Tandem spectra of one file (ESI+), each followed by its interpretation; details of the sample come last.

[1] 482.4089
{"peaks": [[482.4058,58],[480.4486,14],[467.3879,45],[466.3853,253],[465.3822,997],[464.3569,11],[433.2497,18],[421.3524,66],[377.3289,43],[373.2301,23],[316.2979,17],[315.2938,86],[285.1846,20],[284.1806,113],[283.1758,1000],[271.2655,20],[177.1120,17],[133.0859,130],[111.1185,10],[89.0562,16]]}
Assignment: Ion C25H56NO7+, likely [M+NH4]+ of C25H52O7; structure open. Class: Organooxygen compounds. Estimated probability 0.95. Elutes at 27.2 min.
Peak formulas, by exact mass: m/z 283.1758 C12H27O7+; m/z 421.3524 C23H49O6+ (C2H7NO lost); m/z 465.3822 C25H53O7+ (NH3 lost); m/z 482.4058 C25H56NO7+ precursor
Structure candidates for C25H52O7 [M+NH4]+, most likely first: CCCCCCCCCCCCCOCCOCCOCCOCCOCCOCCO, p=0.30; CCCCCCCCCCCC(C)OCCOCCOCCOCCOCCOCCO (in silico), p=0.06; CCCCCCC(CCCCC)COCCOCCOCCOCCOCCOCCO, p=0.03; none of these, p=0.61

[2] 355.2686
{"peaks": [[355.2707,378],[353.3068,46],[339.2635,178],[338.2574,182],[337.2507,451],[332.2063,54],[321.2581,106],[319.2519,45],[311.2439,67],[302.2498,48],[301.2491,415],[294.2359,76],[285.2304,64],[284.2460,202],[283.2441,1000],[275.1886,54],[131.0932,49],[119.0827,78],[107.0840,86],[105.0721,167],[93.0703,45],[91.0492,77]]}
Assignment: Composition C24H35O2+; not identified further. Possibly formed in the source. Estimated probability 0.94. Elutes at 20.6 min.
Peak formulas, by exact mass: m/z 93.0703 C7H9+; m/z 283.2441 C21H31+ (C3H4O2 lost); m/z 337.2507 C24H33O+ (H2O lost)

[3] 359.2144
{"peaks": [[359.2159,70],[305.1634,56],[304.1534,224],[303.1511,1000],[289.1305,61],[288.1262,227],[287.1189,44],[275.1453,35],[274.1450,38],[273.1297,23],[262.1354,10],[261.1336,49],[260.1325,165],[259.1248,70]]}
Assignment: Composition C24H27N2O+; not identified further. Estimated probability 0.99. Elutes at 26.1 min.
Peak formulas, by exact mass: m/z 259.1248 C18H15N2+; m/z 260.1325 C18H16N2+•; m/z 287.1189 C19H15N2O+ (C5H12 lost); m/z 288.1262 C19H16N2O+•; m/z 303.1511 C20H19N2O+ (C4H8 lost); m/z 305.1634 C20H21N2O+ (C4H6 lost); m/z 359.2159 C24H27N2O+ precursor

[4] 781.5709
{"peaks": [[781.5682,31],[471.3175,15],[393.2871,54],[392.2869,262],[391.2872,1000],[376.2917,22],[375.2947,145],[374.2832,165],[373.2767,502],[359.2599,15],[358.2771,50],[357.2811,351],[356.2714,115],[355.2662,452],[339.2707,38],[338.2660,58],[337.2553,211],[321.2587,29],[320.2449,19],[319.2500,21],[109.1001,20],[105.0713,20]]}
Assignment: Composition C48H77O8+; not identified further. Class: Steroids and steroid derivatives. Estimated probability 1.00. Elutes at 18.3 min.
Peak formulas, by exact mass: m/z 337.2553 C24H33O+; m/z 355.2662 C24H35O2+; m/z 357.2811 C24H37O2+; m/z 373.2767 C24H37O3+; m/z 374.2832 C24H38O3+•; m/z 391.2872 C24H39O4+; m/z 393.2871 C20H41O7+; m/z 781.5682 C48H77O8+ precursor

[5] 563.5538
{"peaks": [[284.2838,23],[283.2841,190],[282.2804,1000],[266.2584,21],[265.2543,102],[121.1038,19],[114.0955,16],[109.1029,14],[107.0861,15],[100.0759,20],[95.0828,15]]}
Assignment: Composition C36H71N2O2+; not identified further. Estimated probability 1.00. Elutes at 29.4 min.
Peak formulas, by exact mass: m/z 265.2543 C18H33O+; m/z 282.2804 C18H36NO+

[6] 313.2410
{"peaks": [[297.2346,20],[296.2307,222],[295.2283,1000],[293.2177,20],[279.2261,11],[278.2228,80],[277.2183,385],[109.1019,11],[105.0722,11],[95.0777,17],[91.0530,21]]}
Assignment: Ion C18H33O4+, likely [M+H]+ of C18H32O4; structure open. Estimated probability 0.78. Elutes at 21.2 min.
Peak formulas, by exact mass: m/z 277.2183 C18H29O2+ (2 H2O lost); m/z 295.2283 C18H31O3+ (H2O lost)

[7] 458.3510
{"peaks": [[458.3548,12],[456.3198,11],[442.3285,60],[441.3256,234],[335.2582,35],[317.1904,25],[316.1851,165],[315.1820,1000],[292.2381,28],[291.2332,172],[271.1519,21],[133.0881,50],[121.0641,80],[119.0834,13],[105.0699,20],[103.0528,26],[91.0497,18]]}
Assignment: Ion C25H48NO6+, likely [M+NH4]+ of C25H44O6; structure open. Estimated probability 0.93. Elutes at 26.0 min.
Peak formulas, by exact mass: m/z 121.0641 C8H9O+; m/z 315.1820 C16H27O6+
Structure candidates for C25H44O6 [M+NH4]+, most likely first: CCCCCCC(C)(C)c1ccc(OCCOCCOCCOCCOCCO)cc1, p=0.26; CCCCCCCCCc1ccc(OCCOCCOCCOCCOCCO)cc1, p=0.11; CCCCCC(C)(CC)c1ccc(OCCOCCOCCOCCOCCO)cc1, p=0.04; none of these, p=0.59

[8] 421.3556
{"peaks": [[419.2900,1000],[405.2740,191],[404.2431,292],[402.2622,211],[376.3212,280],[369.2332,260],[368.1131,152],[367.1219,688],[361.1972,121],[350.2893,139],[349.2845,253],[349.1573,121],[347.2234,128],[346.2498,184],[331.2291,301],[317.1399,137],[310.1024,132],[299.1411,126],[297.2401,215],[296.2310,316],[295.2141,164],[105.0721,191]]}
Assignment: No confident match or formula. Elutes at 26.7 min.

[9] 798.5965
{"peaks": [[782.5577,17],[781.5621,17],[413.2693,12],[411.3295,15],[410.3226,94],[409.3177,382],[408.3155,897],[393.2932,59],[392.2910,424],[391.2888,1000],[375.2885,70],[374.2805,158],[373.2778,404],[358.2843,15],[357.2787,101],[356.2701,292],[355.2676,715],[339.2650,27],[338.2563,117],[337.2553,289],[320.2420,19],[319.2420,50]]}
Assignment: Composition C48H80NO8+; not identified further. This ion alone may not settle the call. Estimated probability 0.95. Elutes at 18.3 min.
Peak formulas, by exact mass: m/z 319.2420 C24H31+; m/z 337.2553 C24H33O+; m/z 357.2787 C24H37O2+; m/z 373.2778 C27H35N+•; m/z 375.2885 C24H39O3+; m/z 391.2888 C27H37NO+•

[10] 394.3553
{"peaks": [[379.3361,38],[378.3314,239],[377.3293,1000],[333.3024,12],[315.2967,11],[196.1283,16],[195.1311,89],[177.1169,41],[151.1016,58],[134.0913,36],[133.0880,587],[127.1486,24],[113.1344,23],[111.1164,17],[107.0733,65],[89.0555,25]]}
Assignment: Ion C21H48NO5+, likely [M+NH4]+ of C21H44O5; structure open. Class: Organooxygen compounds. Estimated probability 0.95. Elutes at 27.6 min.
Peak formulas, by exact mass: m/z 377.3293 C21H45O5+ (NH3 lost)
Structure candidates for C21H44O5 [M+NH4]+, most likely first: 2-[2-[2-(2-tridecoxyethoxy)ethoxy]ethoxy]ethanol, CCCCCCCCCCCCCOCCOCCOCCOCCO, p=0.30; 2-[2-[2-[2-(11-methyldodecoxy)ethoxy]ethoxy]ethoxy]ethanol, CC(C)CCCCCCCCCCOCCOCCOCCOCCO, p=0.05; none of these, p=0.65

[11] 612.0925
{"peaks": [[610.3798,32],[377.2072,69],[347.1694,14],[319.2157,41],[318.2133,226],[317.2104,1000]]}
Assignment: No confident match or formula. Elutes at 23.6 min.

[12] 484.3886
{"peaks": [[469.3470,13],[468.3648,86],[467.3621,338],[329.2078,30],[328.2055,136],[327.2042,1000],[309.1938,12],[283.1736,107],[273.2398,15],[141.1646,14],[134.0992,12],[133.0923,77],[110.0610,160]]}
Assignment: Ion C24H54NO8+, likely [M+NH4]+ of C24H50O8; structure open. Class: Organooxygen compounds. Estimated probability 0.93. Elutes at 23.4 min.
Peak formulas, by exact mass: m/z 283.1736 C12H27O7+; m/z 327.2042 C14H31O8+
Structure candidates for C24H50O8 [M+NH4]+, most likely first: CCCCCCCCCCOCCOCCOCCOCCOCCOCCOCCO, p=0.49; CC(C)CCCCCCCOCCOCCOCCOCCOCCOCCOCCO, p=0.10; none of these, p=0.41

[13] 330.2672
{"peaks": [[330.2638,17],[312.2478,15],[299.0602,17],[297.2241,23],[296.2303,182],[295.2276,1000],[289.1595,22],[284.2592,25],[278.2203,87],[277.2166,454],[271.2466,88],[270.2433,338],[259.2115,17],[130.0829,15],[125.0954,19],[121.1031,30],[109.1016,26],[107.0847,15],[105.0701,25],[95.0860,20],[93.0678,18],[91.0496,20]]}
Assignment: Composition C18H36NO4+; not identified further. Estimated probability 1.00. Elutes at 22.8 min.
Peak formulas, by exact mass: m/z 270.2433 C16H32NO2+ (C2H4O2 lost); m/z 277.2166 C18H29O2+ (2 H2O + NH3 lost); m/z 295.2276 C18H31O3+ (H2O + NH3 lost); m/z 330.2638 C18H36NO4+ precursor

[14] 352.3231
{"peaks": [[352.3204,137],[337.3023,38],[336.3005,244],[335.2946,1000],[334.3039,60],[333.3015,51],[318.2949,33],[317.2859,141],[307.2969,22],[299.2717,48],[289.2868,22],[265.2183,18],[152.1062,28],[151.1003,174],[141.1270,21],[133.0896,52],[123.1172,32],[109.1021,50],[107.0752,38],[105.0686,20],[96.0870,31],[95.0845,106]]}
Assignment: Composition C22H42NO2+; not identified further. Estimated probability 1.00. Elutes at 27.8 min.
Peak formulas, by exact mass: m/z 95.0845 C7H11+; m/z 109.1021 C8H13+; m/z 151.1003 C9H13NO+•; m/z 299.2717 C22H35+ (2 H2O + NH3 lost); m/z 317.2859 C22H37O+ (H2O + NH3 lost); m/z 335.2946 C22H39O2+ (NH3 lost); m/z 352.3204 C22H42NO2+ precursor

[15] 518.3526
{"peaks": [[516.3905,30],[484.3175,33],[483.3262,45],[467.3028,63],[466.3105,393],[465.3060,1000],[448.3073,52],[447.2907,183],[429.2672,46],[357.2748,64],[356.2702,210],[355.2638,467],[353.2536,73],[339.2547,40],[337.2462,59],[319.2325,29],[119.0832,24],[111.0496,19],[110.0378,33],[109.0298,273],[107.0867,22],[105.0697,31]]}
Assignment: Composition C30H48NO6+; not identified further. Class: Steroids and steroid derivatives. Estimated probability 0.99. Elutes at 24.5 min.
Peak formulas, by exact mass: m/z 355.2638 C24H35O2+; m/z 356.2702 C24H36O2+•; m/z 447.2907 C30H39O3+ (H9NO3 lost); m/z 448.3073 C26H42NO5+ (C4H6O lost); m/z 465.3060 C26H43NO6+•

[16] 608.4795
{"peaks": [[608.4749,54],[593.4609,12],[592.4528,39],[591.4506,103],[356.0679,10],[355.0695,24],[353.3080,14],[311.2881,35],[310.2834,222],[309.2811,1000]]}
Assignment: Ion C32H66NO9+, likely [M+NH4]+ of C32H62O9; structure open. Estimated probability 0.96. Elutes at 31.6 min.
Peak formulas, by exact mass: m/z 309.2811 C20H37O2+; m/z 591.4506 C32H63O9+ (NH3 lost); m/z 608.4749 C32H66NO9+ precursor
Structure candidates for C32H62O9 [M+NH4]+, most likely first: CCCCCCCCC=CCCCCCCCC(=O)OCCOCCOCCOCCOCCOCCOCCO (in silico), p=0.17; none of these, p=0.83

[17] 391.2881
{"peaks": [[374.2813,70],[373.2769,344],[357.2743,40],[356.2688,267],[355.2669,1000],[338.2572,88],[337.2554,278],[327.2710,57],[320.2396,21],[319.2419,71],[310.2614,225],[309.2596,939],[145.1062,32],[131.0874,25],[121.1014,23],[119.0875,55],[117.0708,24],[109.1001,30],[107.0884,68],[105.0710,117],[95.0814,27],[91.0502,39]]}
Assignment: Neutral formula C24H38O4 ([M+H]+); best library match 12-Ketolithocholic acid, SMILES CC(CCC(=O)O)C1CCC2C3CCC4CC(O)CCC4(C)C3CC(=O)C12C. Belongs to Lipids and lipid-like molecules > Steroids and steroid derivatives. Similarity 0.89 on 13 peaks. Elutes at 18.7 min.
Peak formulas, by exact mass: m/z 309.2596 C23H33+ (CH6O4 lost); m/z 319.2419 C24H31+ (H8O4 lost); m/z 327.2710 C23H35O+ (CH2O2 + H2O lost); m/z 337.2554 C24H33O+ (3 H2O lost); m/z 373.2769 C24H37O3+ (H2O lost)

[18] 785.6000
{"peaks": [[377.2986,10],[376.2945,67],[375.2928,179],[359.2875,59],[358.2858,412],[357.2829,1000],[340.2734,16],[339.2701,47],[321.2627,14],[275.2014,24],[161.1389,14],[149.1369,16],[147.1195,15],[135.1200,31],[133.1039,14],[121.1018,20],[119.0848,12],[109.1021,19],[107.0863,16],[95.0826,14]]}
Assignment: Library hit: Deoxycholic acid; C24H40O4; [2M+H]+; CC(CCC(=O)O)C1CCC2C3CCC4CC(O)CCC4(C)C3CC(O)C12C. Could also be ChenoDeoxyCholic acid (CC(CCC(=O)O)C1CCC2C3C(O)CC4CC(O)CCC4(C)C3CCC12C). Belongs to Lipids and lipid-like molecules > Steroids and steroid derivatives. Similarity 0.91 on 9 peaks. Elutes at 19.9 min.
Peak formulas, by exact mass: m/z 121.1018 C9H13+; m/z 275.2014 C18H27O2+; m/z 321.2627 C17H37O5+; m/z 339.2701 C24H35O+

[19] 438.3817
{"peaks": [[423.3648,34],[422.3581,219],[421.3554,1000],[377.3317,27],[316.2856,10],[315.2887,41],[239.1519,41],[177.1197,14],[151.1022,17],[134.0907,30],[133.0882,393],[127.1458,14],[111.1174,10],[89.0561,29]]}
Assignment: Composition C23H52NO6+; not identified further. Class: Organooxygen compounds. Estimated probability 0.99. Elutes at 27.5 min.
Peak formulas, by exact mass: m/z 421.3554 C23H49O6+ (NH3 lost)

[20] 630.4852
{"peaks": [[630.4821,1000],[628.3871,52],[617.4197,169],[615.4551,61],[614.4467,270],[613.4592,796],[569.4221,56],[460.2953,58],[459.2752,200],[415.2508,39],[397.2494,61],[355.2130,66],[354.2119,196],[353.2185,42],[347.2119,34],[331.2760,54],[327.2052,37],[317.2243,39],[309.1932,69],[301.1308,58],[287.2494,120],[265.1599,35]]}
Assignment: Ion C35H65N3NaO5+; neutral C35H65N3O5, RDBE 5; structure open. Elutes at 25.1 min.
Peak formulas, by exact mass: m/z 265.1599 C19H21O+; m/z 287.2494 C19H31N2+; m/z 331.2760 C21H35N2O+; m/z 569.4221 C34H58NaO5+ (CH7N3 lost); m/z 613.4592 C35H62N2NaO5+ (NH3 lost); m/z 614.4467 C34H61N3NaO5+ (CH4 lost); m/z 630.4821 C35H65N3NaO5+ precursor

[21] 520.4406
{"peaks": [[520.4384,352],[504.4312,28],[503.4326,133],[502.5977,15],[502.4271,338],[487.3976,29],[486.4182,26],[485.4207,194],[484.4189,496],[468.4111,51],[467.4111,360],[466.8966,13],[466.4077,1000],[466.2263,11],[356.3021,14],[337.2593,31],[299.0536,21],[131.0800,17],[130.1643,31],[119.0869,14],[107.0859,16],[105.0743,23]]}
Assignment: Composition C32H58NO4+; not identified further. Estimated probability 0.93. Elutes at 26.1 min.
Peak formulas, by exact mass: m/z 466.4077 C32H52NO+ (3 H2O lost); m/z 484.4189 C32H54NO2+ (2 H2O lost); m/z 502.4271 C32H56NO3+ (H2O lost); m/z 520.4384 C32H58NO4+ precursor

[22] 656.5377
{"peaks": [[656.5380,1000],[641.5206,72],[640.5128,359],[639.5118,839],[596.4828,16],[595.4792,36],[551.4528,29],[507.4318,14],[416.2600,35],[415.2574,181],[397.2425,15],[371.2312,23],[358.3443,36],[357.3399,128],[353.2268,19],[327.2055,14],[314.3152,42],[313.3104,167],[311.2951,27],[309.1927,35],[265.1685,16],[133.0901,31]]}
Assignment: C38H71N3NaO4+ fits the precursor and fragments; [M+Na]+ of C38H71N3O4. Structure not assigned. Elutes at 32.9 min.
Peak formulas, by exact mass: m/z 313.3104 C20H41O2+; m/z 357.3399 C25H43N+•; m/z 415.2574 C22H36N2NaO4+; m/z 595.4792 C36H64N2NaO3+ (C2H7NO lost); m/z 639.5118 C38H68N2NaO4+ (NH3 lost); m/z 656.5380 C38H71N3NaO4+ precursor

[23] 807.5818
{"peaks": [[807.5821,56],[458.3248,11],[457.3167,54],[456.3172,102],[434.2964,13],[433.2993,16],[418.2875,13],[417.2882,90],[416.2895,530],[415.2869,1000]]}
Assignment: Composition C48H80NaO8+; not identified further. Estimated probability 1.00. Elutes at 20.3 min.
Peak formulas, by exact mass: m/z 415.2869 C26H39O4+; m/z 416.2895 C24H41NaO4+•; m/z 417.2882 C22H41O7+; m/z 807.5821 C48H80NaO8+ precursor

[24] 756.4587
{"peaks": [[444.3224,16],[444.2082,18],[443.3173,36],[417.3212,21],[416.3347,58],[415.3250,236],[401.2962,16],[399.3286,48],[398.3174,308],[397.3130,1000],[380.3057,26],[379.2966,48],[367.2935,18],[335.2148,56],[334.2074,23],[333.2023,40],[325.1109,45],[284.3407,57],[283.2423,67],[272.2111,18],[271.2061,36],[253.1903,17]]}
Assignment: Composition C39H66NO13+; not identified further. Class: Steroids and steroid derivatives. Estimated probability 0.99. Elutes at 20.9 min.
Peak formulas, by exact mass: m/z 283.2423 C21H31+; m/z 397.3130 C27H41O2+; m/z 399.3286 C27H43O2+; m/z 415.3250 C30H41N+•; m/z 416.3347 C23H46NO5+

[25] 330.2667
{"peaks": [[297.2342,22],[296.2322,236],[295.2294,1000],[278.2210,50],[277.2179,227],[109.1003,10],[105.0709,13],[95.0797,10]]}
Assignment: Ion C18H36NO4+, likely [M+NH4]+ of C18H32O4; structure open. Estimated probability 0.96. Elutes at 21.2 min.
Peak formulas, by exact mass: m/z 277.2179 C18H29O2+ (2 H2O + NH3 lost); m/z 295.2294 C18H31O3+ (H2O + NH3 lost)
Structure candidates for C18H32O4 [M+NH4]+, most likely first: 10,13-dioxooctadecanoic acid, CCCCCC(=O)CCC(=O)CCCCCCCCC(=O)O, p=0.17; CCCCCC1OC1CC1OC1CCCCCCCC(=O)O, p=0.06; none of these, p=0.77

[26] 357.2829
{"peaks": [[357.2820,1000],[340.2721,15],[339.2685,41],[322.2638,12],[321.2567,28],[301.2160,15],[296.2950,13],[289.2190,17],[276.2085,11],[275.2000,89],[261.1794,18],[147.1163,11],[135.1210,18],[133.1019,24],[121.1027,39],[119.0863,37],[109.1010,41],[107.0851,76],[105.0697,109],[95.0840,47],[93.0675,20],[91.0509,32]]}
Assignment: Tentative composition C24H37O2+. Estimated probability 0.59. Elutes at 19.9 min.
Peak formulas, by exact mass: m/z 105.0697 C8H9+; m/z 107.0851 C8H11+; m/z 109.1010 C8H13+; m/z 119.0863 C9H11+; m/z 133.1019 C10H13+; m/z 147.1163 C11H15+; m/z 275.2000 C18H27O2+ (C6H10 lost); m/z 276.2085 C18H28O2+•; m/z 301.2160 C20H29O2+ (C4H8 lost); m/z 321.2567 C24H33+ (2 H2O lost); m/z 322.2638 C24H34+•; m/z 339.2685 C24H35O+ (H2O lost); m/z 357.2820 C24H37O2+ precursor

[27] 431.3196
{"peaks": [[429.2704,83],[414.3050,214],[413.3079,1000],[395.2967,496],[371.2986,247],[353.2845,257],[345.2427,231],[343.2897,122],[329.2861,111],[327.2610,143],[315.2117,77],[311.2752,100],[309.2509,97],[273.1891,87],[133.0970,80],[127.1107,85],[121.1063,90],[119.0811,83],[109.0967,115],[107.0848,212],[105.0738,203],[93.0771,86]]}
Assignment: Composition C27H43O4+; not identified further. Estimated probability 0.95. Elutes at 21.8 min.
Peak formulas, by exact mass: m/z 107.0848 C8H11+; m/z 127.1107 C8H15O+; m/z 311.2752 C23H35+; m/z 315.2117 C24H27+; m/z 329.2861 C23H37O+; m/z 345.2427 C22H33O3+ (C5H10O lost); m/z 353.2845 C25H37O+ (C2H6O3 lost); m/z 395.2967 C27H39O2+ (2 H2O lost); m/z 413.3079 C27H41O3+ (H2O lost)

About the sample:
Acquired on: micrOTOF-Q II
Study design: Marine bacterial isolates were grown in A1 liquid medium and extracted with ethyl acetate for molecular networking. The runs cover different isolates plus a medium control.
Preparation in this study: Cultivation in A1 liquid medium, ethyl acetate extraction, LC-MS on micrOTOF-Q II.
Sample: material: culture extract; run type: medium control; extract: ethyl acetate; medium: A1 liquid medium
Data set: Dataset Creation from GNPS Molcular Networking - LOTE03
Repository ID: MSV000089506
